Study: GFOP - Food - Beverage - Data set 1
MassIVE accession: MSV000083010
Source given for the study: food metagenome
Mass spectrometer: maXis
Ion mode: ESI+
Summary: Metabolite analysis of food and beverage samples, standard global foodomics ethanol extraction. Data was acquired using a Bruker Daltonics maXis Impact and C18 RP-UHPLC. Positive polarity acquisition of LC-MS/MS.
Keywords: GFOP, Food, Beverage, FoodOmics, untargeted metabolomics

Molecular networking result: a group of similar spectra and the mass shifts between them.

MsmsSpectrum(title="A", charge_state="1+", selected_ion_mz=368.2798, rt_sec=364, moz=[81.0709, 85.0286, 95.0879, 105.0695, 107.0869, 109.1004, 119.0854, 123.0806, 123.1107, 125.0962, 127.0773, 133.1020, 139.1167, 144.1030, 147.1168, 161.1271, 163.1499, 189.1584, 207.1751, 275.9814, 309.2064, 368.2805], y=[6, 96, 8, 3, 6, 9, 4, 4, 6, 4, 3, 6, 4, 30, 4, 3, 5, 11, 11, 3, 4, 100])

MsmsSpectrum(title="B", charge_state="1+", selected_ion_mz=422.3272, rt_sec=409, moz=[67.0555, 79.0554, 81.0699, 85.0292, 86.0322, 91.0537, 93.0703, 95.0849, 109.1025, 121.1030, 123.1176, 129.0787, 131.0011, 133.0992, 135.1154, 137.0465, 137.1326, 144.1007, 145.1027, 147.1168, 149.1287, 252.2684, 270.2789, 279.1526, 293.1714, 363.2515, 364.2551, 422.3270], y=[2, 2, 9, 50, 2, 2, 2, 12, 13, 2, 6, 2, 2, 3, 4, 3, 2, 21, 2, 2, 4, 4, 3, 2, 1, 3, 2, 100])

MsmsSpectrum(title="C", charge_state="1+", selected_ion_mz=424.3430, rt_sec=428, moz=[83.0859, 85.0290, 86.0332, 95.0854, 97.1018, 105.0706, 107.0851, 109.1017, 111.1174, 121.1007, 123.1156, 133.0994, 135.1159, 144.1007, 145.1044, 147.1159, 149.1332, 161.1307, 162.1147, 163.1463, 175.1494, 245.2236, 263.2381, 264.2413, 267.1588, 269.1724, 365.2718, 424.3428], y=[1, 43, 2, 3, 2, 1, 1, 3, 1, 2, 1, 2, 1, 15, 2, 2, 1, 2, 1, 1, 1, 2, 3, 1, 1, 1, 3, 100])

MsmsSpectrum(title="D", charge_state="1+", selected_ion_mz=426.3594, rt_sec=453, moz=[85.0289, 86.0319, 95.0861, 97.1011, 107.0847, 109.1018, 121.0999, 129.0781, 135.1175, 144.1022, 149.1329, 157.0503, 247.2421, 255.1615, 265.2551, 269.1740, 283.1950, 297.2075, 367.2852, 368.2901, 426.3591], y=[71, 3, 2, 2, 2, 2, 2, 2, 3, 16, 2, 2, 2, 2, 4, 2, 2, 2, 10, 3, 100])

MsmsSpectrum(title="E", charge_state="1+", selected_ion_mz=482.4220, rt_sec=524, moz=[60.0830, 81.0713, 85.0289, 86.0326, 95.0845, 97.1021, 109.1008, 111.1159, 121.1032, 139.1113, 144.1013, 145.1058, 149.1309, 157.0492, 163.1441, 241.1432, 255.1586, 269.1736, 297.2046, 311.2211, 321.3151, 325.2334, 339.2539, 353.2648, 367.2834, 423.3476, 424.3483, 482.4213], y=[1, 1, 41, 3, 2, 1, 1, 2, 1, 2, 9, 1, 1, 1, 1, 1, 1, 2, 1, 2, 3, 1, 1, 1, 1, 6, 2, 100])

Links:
D = C +H2 (2.0164)
E = C +C4H10 (58.0790)
C = A +C4H8 (56.0632)
C = B +H2 (2.0158)

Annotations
C: Lipid: CAR 18:2 (C25H45NO4, [M+H]+). Double-bond position and branching are not determined.
D: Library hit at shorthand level: CAR 18:1 | C25H47NO4 | [M+H]+.
E: CAR 22:1, C29H55NO4, [M+H]+; acylcarnitine by its class-specific fragments.
A: Lipid: CAR 14:2 (C21H37NO4, [M+H]+). Double-bond position and branching are not determined.
B: Fragments are those of a acylcarnitine. Mass fits CAR 18:3, C25H43NO4, as [M+H]+.
